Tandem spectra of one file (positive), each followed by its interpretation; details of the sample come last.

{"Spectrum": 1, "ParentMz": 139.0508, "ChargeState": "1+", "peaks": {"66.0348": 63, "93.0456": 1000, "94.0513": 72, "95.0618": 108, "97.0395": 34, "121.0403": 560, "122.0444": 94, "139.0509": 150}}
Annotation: Urocanic acid, C6H6N2O2, [M+H]+, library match (level 2). SMILES O=C(O)C=Cc1c[nH]cn1. (Azoles). RT = 0.3 min.
Assigned peaks: 66.0348 C4H4N+ loss of C2H3NO2; 93.0456 C5H5N2+ loss of CH2O2; 95.0618 C5H7N2+ loss of CO2; 97.0395 C4H5N2O+ loss of C2H2O; 121.0403 C6H5N2O+ loss of H2O; 139.0509 C6H7N2O2+ (precursor)

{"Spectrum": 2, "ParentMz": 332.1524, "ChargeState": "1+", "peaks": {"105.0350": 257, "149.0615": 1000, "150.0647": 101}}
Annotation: [M+NH4]+ of C18H18O5: Diethylene glycol dibenzoate, O=C(OCCOCCOC(=O)c1ccccc1)c1ccccc1. Likely class: Benzene and substituted derivatives. (p = 0.97). RT = 0.8 min.
Assigned peaks: 105.0350 C7H5O+ benzoyl; 149.0615 C9H9O2+ (*CCOC(=O)c1ccccc1)
Possible structures for C18H18O5 [M+NH4]+ (probability): Diethylene glycol dibenzoate, O=C(OCCOCCOC(=O)c1ccccc1)c1ccccc1 (97%); other (3%)

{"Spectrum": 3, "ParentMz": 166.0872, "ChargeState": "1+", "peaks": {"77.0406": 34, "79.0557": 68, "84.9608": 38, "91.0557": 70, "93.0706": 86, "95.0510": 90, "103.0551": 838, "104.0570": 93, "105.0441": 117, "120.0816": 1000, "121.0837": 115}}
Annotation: [M+H]+ of Phenylalanine (C9H11NO2); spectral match. NC(Cc1ccccc1)C(=O)O. Compound class: Carboxylic acids and derivatives. RT = 0.5 min.
Assigned peaks: 79.0557 C6H7+ (*c1ccccc1); 91.0557 C7H7+ benzyl/tropylium; 93.0706 C7H9+ (*Cc1ccccc1); 95.0510 C6H7O+ loss of C3H5NO; 103.0551 C8H7+ loss of CH5NO2; 120.0816 C8H10N+ phenylalanine immonium

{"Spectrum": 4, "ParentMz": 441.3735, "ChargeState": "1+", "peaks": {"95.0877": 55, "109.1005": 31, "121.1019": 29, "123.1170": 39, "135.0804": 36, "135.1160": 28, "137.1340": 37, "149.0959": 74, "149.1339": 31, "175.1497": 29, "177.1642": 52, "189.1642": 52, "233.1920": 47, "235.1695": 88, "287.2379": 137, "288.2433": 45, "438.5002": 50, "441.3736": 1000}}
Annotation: Level 3: C30H48O2 | [M+H]+ | 11-oxo-alpha-amyrin or isomer | CC1CCC2(C)CCC3(C)C(=CC(=O)C4C5(C)CCC(O)C(C)(C)C5CCC43C)C2C1C. Belongs to Lipids and lipid-like molecules / Prenol lipids. RT = 9.0 min.
Assigned peaks: 109.1005 C8H13+; 121.1019 C9H13+; 123.1170 C9H15+; 135.0804 C9H11O+; 135.1160 C10H15+; 137.1340 C10H17+; 149.0959 C10H13O+; 149.1339 C11H17+; 175.1497 C13H19+; 177.1642 C13H21+; 189.1642 C14H21+; 233.1920 C16H25O+; 235.1695 C15H23O2+; 287.2379 C20H31O+; 441.3736 C30H49O2+ (precursor)

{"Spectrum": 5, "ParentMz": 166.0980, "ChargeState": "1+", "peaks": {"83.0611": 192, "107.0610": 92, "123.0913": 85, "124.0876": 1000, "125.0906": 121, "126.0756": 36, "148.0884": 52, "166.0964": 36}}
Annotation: Likely formula C8H11N3O ([M+H]+, ion C8H12N3O+). Likely class: Organonitrogen compounds. (p = 0.95). RT = 12.1 min.
Assigned peaks: 83.0611 C4H7N2+ loss of C4H5NO; 107.0610 C6H7N2+ loss of C2H5NO; 123.0913 C7H11N2+ loss of HNCO; 124.0876 C6H10N3+ loss of C2H2O; 148.0884 C8H10N3+ loss of H2O; 166.0964 C8H12N3O+ (precursor)
Possible structures for C8H11N3O [M+H]+ (probability): N-(4,6-dimethylpyrimidin-2-yl)acetamide, CC(=O)Nc1nc(C)cc(C)n1 (5%); N-(2,5-dimethylpyrimidin-4-yl)acetamide, CC(=O)Nc1nc(C)ncc1C (in silico) (5%); other (90%)

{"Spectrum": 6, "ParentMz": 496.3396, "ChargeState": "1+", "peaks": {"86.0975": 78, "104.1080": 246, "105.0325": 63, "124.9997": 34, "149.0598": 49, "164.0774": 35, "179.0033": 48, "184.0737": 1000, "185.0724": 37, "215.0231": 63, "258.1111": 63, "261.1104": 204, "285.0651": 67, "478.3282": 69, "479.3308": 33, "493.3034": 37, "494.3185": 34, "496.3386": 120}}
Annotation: lysophosphatidylcholine; LPC 16:0; C24H50NO7P; [M+H]+. Branching and the place of the chain on the backbone are not determined. RT = 6.6 min.
Assigned peaks: 86.0975 C5H12N+; 104.1080 C5H14NO+; 105.0325 C7H5O+; 149.0598 C9H9O2+; 184.0737 C5H15NO4P+; 478.3282 C24H49NO6P+ loss of H2O; 496.3386 C24H51NO7P+ (precursor)

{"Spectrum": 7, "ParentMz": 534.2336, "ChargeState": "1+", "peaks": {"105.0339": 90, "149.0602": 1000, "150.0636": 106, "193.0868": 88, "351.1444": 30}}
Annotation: Likely formula C27H32O10 ([M+NH4]+, ion C27H36NO10+). Likely class: Benzene and substituted derivatives. (p = 0.93). RT = 6.5 min.
Assigned peaks: 105.0339 C7H5O+; 149.0602 C9H9O2+; 193.0868 C11H13O3+
Possible structures for C27H32O10 [M+NH4]+ (probability): O=C(CCCC(=O)OCCOCCOC(=O)c1ccccc1)OCCOCCOC(=O)c1ccccc1 (in silico) (17%); CC(CC(=O)OCCOCCOC(=O)c1ccccc1)C(=O)OCCOCCOC(=O)c1ccccc1 (in silico) (3%); other (80%)

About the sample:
Organism or sample type: Homo sapiens
Acquired on: maXis
Preparation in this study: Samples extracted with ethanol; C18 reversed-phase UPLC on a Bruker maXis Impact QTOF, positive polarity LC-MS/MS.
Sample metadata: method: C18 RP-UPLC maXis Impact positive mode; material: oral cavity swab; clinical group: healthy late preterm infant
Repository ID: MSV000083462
